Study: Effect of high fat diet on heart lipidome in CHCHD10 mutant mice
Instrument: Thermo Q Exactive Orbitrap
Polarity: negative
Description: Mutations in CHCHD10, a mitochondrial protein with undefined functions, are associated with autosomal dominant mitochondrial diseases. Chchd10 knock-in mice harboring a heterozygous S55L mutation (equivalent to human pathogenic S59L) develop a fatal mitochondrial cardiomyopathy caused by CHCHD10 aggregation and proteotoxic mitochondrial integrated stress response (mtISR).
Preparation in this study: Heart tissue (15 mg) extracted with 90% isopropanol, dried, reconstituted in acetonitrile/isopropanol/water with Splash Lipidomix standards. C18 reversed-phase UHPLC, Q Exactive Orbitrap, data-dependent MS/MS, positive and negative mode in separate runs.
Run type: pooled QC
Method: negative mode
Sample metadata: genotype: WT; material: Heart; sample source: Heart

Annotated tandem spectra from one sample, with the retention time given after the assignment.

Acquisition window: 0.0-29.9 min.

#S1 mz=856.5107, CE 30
[283.2645,100.0] = C18H35O2-
[152.9957,88.3]
[78.9589,30.3] = O3P-
[856.5128,22.2] = precursor
[546.2784,15.5]
[192.9880,12.5] = C3H7NaO6P-
[419.2565,8.0]
[262.0089,7.5] = C6H10NNaO7P-
[205.9836,6.1] = C3H6NNaO6P-
[280.0202,5.7] = C6H12NNaO8P-
[514.1934,4.3]
[127.1299,3.4]
[95.1222,3.3]
[90.0420,3.3]
Annotation: [M+Na-2H]- of PS 40:6, C46H78NO10P. Another ion of the same compound would help confirm this. Estimated probability 0.93. Retention time: 16.6 min.

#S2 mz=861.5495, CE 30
[283.2643,100.0] = C18H35O2-
[279.2329,92.8] = C18H31O2-
[241.0119,54.6] = C6H10O8P-
[861.5506,51.5] = precursor
[152.9958,24.8] = C3H6O5P-
[78.9590,24.2] = O3P-
[223.0014,11.9] = C6H8O7P-
[419.2572,11.4] = C21H40O6P-
[581.3120,8.2]
[96.9695,7.2] = H2O4P-
[297.0387,6.1] = C9H14O9P-
[259.0228,4.8] = C6H12O9P-
[599.3239,3.1]
[315.0504,2.9]
[577.2797,2.7]
Annotation: Level 3: PI 18:0_18:2 | C45H83O13P | [M-H]-. Retention time: 17.0 min.

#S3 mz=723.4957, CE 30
[303.2332,100.0] = C20H31O2-
[255.2333,81.9] = C16H31O2-
[78.9591,11.7] = O3P-
[259.2418,9.4]
[125.0006,8.0] = C2H6O4P-
[437.2667,7.0] = C21H42O7P-
[168.0428,6.9]
[310.9343,6.0]
[53.9692,4.7]
[70.9600,4.6]
[71.0979,4.4]
Annotation: Likely formula C41H73O8P ([M-H]-, ion C41H72O8P-). Likely class: Glycerophospholipids. Estimated probability 0.99. Retention time: 16.6 min.
Ranked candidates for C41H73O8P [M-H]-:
  CCCCCC=CCC=CCC=CCC=CCCCC(=O)OC(COC(=O)CCCCCCCCCCCCCCC)COP(=O)(O)OCC, p=45%
  CCC=CCC=CCC=CCCCCCCCC(=O)OC(COC(=O)CCCCCCCC=CCCCCCCCC)COP(=O)(O)OCC, p=12%
  something else, p=43%

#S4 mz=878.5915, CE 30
[329.2488,100.0] = C22H33O2-
[281.2485,87.2] = C18H33O2-
[818.5698,34.4] = C47H81NO8P- loss of C2H4O2
[224.0690,8.5] = C7H15NO5P-
[331.2647,8.0] = C22H35O2-
[285.2603,7.6]
[78.9589,7.5] = O3P-
[168.0426,7.5] = C4H11NO4P-
[506.3239,4.1] = C25H49NO7P-
[329.2096,3.1]
[152.9949,2.5]
[850.0349,2.5]
[697.7736,2.5]
[330.2520,2.3]
[59.0131,2.2]
[544.5840,2.0]
Annotation: Fragments are those of a phosphatidylcholine. Mass fits PC 18:1_22:5, C48H84NO8P, as [M+HCOO]-. Chain lengths come from the fragments; sn-positions and double-bond positions are open. Retention time: 16.8 min.

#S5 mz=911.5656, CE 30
[283.2642,100.0] = C18H35O2-
[241.0120,56.7] = C6H10O8P-
[329.2486,45.7] = C22H33O2-
[911.5669,45.2] = precursor
[152.9959,28.2] = C3H6O5P-
[78.9590,26.5] = O3P-
[223.0020,12.1] = C6H8O7P-
[419.2559,10.8] = C21H40O6P-
[581.3095,10.5] = C27H50O11P-
[96.9696,8.7] = H2O4P-
[297.0374,5.5] = C9H14O9P-
[309.2806,5.4] = C20H37O2-
[259.0221,4.8] = C6H12O9P-
[285.2595,2.4]
[283.2393,2.0]
Annotation: Fragments are those of a phosphatidylinositol. Mass fits PI 18:0_22:5, C49H85O13P, as [M-H]-. Retention time: 16.8 min.

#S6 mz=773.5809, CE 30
[281.2487,100.0] = C18H33O2-
[713.5615,10.8] = C40H78N2O6P- loss of C2H4O2
[78.9589,10.4] = O3P-
[168.0429,8.6] = C4H11NO4P-
[152.9955,6.2] = C3H6O5P-
[171.0067,2.9]
Annotation: Likely formula C41H81N2O6P ([M+HCOO]-, ion C42H82N2O8P-). Likely class: Sphingolipids. Estimated probability 0.96. Retention time: 17.1 min.

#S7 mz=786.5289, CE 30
[281.2487,100.0] = C18H33O2-
[152.9957,38.7] = C3H6O5P-
[699.4974,20.6] = C39H72O8P- loss of C3H5NO2
[78.9590,14.7] = O3P-
[417.2401,12.9] = C21H38O6P-
[277.2171,5.4] = C18H29O2-
[786.5206,3.8] = precursor
[281.2798,3.4]
[272.7950,2.9]
[435.2571,2.9]
[340.0254,2.6]
[459.1330,2.5]
[96.9693,2.5]
[387.3758,2.4]
[126.8495,2.3]
[107.9300,2.2]
[198.7723,2.2]
[182.2119,2.1]
Annotation: Fragments are those of a phosphatidylserine. Mass fits PS 18:1_18:1, C42H78NO10P, as [M-H]-. Retention time: 17.0 min.

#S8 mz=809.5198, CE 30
[255.2332,100.0] = C16H31O2-
[809.5120,43.3] = precursor
[241.0126,37.0] = C6H10O8P-
[152.9961,13.9] = C3H6O5P-
[78.9589,12.0] = O3P-
[168.1308,6.5]
[276.9873,6.4]
[58.0253,5.7]
Annotation: PI 16:0_16:0, C41H79O13P, [M-H]-; phosphatidylinositol by its class-specific fragments. Retention time: 16.4 min.

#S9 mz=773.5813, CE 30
[713.5604,100.0] = C40H78N2O6P- loss of C2H4O2
[168.0430,84.6] = C4H11NO4P-
[78.9590,70.8] = O3P-
[714.5662,3.1]
Annotation: [M+HCOO]- of SM 36:2;O2, C41H81N2O6P (rule-based lipid annotation). Retention time: 16.8 min.

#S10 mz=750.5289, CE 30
[227.2016,100.0] = C14H27O2-
[255.2329,84.3] = C16H31O2-
[690.5150,28.3]
[168.0432,21.0] = C4H11NO4P-
[78.9589,18.6] = O3P-
[689.5508,9.7]
[80.9632,3.2]
[303.2333,3.2]
[688.5458,3.0]
[169.0462,2.9]
[170.0475,2.9]
[267.2331,2.9]
[224.0699,2.7]
Annotation: Likely formula C38H76NO8P ([M+HCOO]-, ion C39H77NO10P-). Likely class: Glycerophospholipids. Estimated probability 0.97. Retention time: 16.4 min.

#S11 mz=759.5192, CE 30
[279.2326,100.0] = C18H31O2-
[269.2485,29.3] = C17H33O2-
[759.5186,23.4] = precursor
[152.9953,8.5] = C3H6O5P-
[611.0086,5.5]
[626.7997,5.1]
[285.3378,4.5]
[230.1145,4.3]
Annotation: Level 3: PG 17:0_18:2 | C41H77O10P | [M-H]-. Retention time: 16.6 min.

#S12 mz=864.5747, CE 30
[269.2484,100.0] = C17H33O2-
[327.2321,54.6] = C22H31O2-
[804.5521,25.1]
[551.9117,15.8]
[427.3059,15.4] = C24H43O6-
[803.1519,15.2]
Annotation: Lipid: PC 17:0_22:6 (C47H82NO8P, [M+HCOO]-). Retention time: 16.7 min.

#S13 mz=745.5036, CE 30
[279.2331,100.0] = C18H31O2-
[255.2331,40.7] = C16H31O2-
[745.5027,33.8] = precursor
[327.2320,5.6] = C22H31O2-
[381.2470,5.0]
[78.9589,4.9] = O3P-
[322.3713,4.8]
[356.2429,4.8]
[724.9302,4.7]
[185.8954,4.6]
[152.9960,4.6] = C3H6O5P-
[191.9401,4.4]
[146.8291,4.1]
[68.0821,3.6]
Annotation: Lipid: PG 16:0_18:2 (C40H75O10P, [M-H]-). Retention time: 16.3 min.

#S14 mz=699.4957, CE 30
[279.2331,100.0] = C18H31O2-
[255.2332,35.8] = C16H31O2-
[699.4893,5.5] = precursor
[125.0009,3.0]
[281.2451,2.8]
[241.7553,2.7]
[207.9590,2.6]
[381.9054,2.4]
[454.3499,2.4]
[52.0563,2.2]
Annotation: Likely formula C39H73O8P ([M-H]-, ion C39H72O8P-). Likely class: Glycerophospholipids. Estimated probability 0.98. Retention time: 17.0 min.
Ranked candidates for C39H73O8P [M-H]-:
  CCCCCC=CCC=CCCCCCCCC(=O)OCC(COP(=O)(O)OCC)OC(=O)CCCCCCCCCCCCCCC, p=30%
  1-palmitoyl-2-linoleoyl-glycero-3-phosphoethanol, CCCCCC=CCC=CCCCCCCCC(=O)OC(COC(=O)CCCCCCCCCCCCCCC)COP(=O)(O)OCC, p=29%
  CCCCC=CCC=CCCCCCCCC(=O)OC(COC(=O)CCCCCCCCCCCCCCCC)COP(=O)(O)OCC, p=6%
  CCCCCC=CCC=CCCCCCCCC(=O)OC(COC(=O)C(C)CCCCCCCCCCCCC)COP(=O)(O)OCC, p=5%
  something else, p=30%

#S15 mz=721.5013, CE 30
[255.2330,100.0] = C16H31O2-
[721.5022,19.7] = precursor
[152.9957,5.5] = C3H6O5P-
[483.2726,2.3]
Annotation: Lipid: PG 16:0_16:0 (C38H75O10P, [M-H]-). Retention time: 16.9 min.

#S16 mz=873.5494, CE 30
[152.9961,100.0] = C3H6O5P-
[269.2487,79.8] = C17H33O2-
[305.2487,75.2] = C20H33O2-
[241.0116,37.9] = C6H10O8P-
[873.5446,31.3] = precursor
[283.2649,28.4] = C18H35O2-
[78.9589,26.8] = O3P-
[363.0797,23.9] = C21H16O4P-
[741.8476,19.4]
[202.2106,18.6]
[157.0223,17.4]
[151.9700,16.7]
Annotation: Head-group and chain ions give phosphatidylinositol: PI 17:0_20:3, C46H83O13P, [M-H]-. Retention time: 16.5 min.

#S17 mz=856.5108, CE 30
[281.2483,100.0] = C18H33O2-
[327.2336,57.1] = C22H31O2-
[788.5206,25.9]
[283.2432,24.1] = C21H31-
[140.0114,12.4]
[96.9695,9.7] = H2O4P-
[196.0366,8.7]
[800.6005,8.6]
[789.5358,8.1]
[450.9214,7.7]
[198.9058,7.4]
[269.0390,7.2]
[78.9591,6.3] = O3P-
[256.1757,6.3]
[274.0474,6.2]
[66.9805,4.9] = CNaO2-
Annotation: [M-H+HCOONa]- of PE 40:7, C45H76NO8P. Another ion of the same compound would help confirm this. Estimated probability 0.92. Retention time: 17.0 min.

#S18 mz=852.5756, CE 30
[303.2330,100.0] = C20H31O2-
[281.2487,67.6] = C18H33O2-
[329.2485,50.6] = C22H33O2-
[792.5555,42.2] = C45H79NO8P- loss of C2H4O2
[255.2331,37.8] = C16H31O2-
[168.0436,11.6] = C4H11NO4P-
[259.2433,8.5] = C19H31-
[506.3239,8.1] = C25H49NO7P-
[224.0691,6.7] = C7H15NO5P-
[78.9589,6.1] = O3P-
[480.3074,5.8]
[285.2585,5.6] = C21H33-
[281.2798,2.5]
[59.0134,2.2]
Annotation: Fragments are those of a phosphatidylcholine. Mass fits PC 38:5, C46H82NO8P, as [M+HCOO]-. Retention time: 16.8 min.

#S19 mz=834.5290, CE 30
[283.2645,100.0] = C18H35O2-
[152.9958,41.4] = C3H6O5P-
[78.9590,19.8] = O3P-
[419.2566,16.6] = C21H40O6P-
[747.4972,16.1] = C43H72O8P- loss of C3H5NO2
[437.2672,8.0] = C21H42O7P-
[327.2332,5.7] = C22H31O2-
[96.9693,3.9]
[284.2679,3.7]
[463.2245,2.7]
Annotation: Level 3: PS 18:0_22:6 | C46H78NO10P | [M-H]-. Retention time: 16.4 min.

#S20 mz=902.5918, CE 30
[307.2639,100.0] = C20H35O2-
[327.2328,73.9] = C22H31O2-
[96.9694,43.1] = H2O4P-
[305.2475,39.7]
[842.5643,37.7]
[78.9589,19.3] = O3P-
[329.2491,17.3] = C22H33O2-
[283.2661,16.3]
[152.9957,13.7] = C3H6O5P-
[224.0703,11.5] = C7H15NO5P-
[168.0426,10.0] = C4H11NO4P-
[164.0223,9.7]
[709.7578,9.6]
[332.7143,9.5]
[744.6088,9.3]
[409.9781,8.8]
[728.4644,8.7] = C42H67NO7P- loss of C9H18O3
[213.9632,8.3]
Annotation: Likely formula C50H84NO8P ([M+HCOO]-, ion C51H85NO10P-). Likely class: Glycerophospholipids. Estimated probability 1.00. Retention time: 16.4 min.

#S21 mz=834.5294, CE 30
[327.2332,100.0] = C22H31O2-
[774.5446,59.3]
[283.2393,42.3]
[464.3148,39.7] = C23H47NO6P-
[78.9591,24.7] = O3P-
[283.2661,17.5]
[239.2389,12.3] = C16H31O-
[224.0694,11.6] = C7H15NO5P-
[229.1964,11.4] = C17H25-
[446.3036,10.2] = C23H45NO5P-
[168.0434,9.4] = C4H11NO4P-
[152.9958,9.1] = C3H6O5P-
[59.0134,6.8] = C2H3O2-
[419.2557,5.5] = C21H40O6P-
[747.4954,4.9] = C43H72O8P- loss of C3H5NO2
[375.2303,3.1]
[774.4050,2.2]
Annotation: Ion formula C46H77NO10P-; adduct and structure open. Likely class: Glycerophospholipids. Estimated probability 0.95. Retention time: 17.0 min.

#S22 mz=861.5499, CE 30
[281.2485,100.0] = C18H33O2-
[241.0117,28.4] = C6H10O8P-
[861.5477,27.9] = precursor
[78.9589,20.6] = O3P-
[152.9957,18.9] = C3H6O5P-
[223.0002,7.4]
[579.2900,6.8]
[96.9695,4.2] = H2O4P-
[417.2388,4.0]
[297.0361,3.1]
[310.2817,2.7]
[309.2806,2.5]
[761.3179,2.3]
[774.5208,2.2]
[786.1385,2.1]
Annotation: phosphatidylinositol; PI 18:1_18:1; C45H83O13P; [M-H]-. Retention time: 16.6 min.

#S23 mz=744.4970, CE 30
[281.2274,100.0] = C21H29-
[744.5016,72.3] = precursor
[436.2823,56.6] = C21H43NO6P-
[325.2179,52.6] = C22H29O2-
[196.0381,18.0] = C5H11NO5P-
[418.2718,17.7] = C21H41NO5P-
[140.0123,16.8] = C2H7NO4P-
[78.9589,12.2] = O3P-
[701.9283,11.2]
Annotation: [M-H]- of PE O-38:8, C43H72NO7P. Estimated probability 0.94. Retention time: 16.5 min.

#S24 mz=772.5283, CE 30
[329.2494,100.0] = C22H33O2-
[78.9590,18.1] = O3P-
[460.2814,10.4]
[604.5469,9.3] = C42H70NO- loss of C3H5O6P
[696.8073,8.8]
[486.3241,8.7]
[369.7707,8.6]
[168.0421,8.4] = C4H11NO4P-
[584.7197,8.3]
[247.0587,8.2]
[394.1023,8.1]
Annotation: Likely formula C45H76NO7P ([M-H]-, ion C45H75NO7P-). Likely class: Glycerophospholipids. Estimated probability 0.95. Retention time: 17.0 min.

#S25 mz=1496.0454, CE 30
[281.2486,100.0] = C18H33O2-
[255.2331,39.7] = C16H31O2-
[747.5173,26.9]
[152.9957,11.2] = C3H6O5P-
[171.0068,2.5]
[483.2725,2.4]
[78.9590,2.2]
[466.6753,2.2]
Annotation: Ion formula C80H153O20P2-; adduct and structure open. Likely class: Glycerophospholipids. Another ion of the same compound would help confirm this. Estimated probability 0.98. Retention time: 17.0 min.
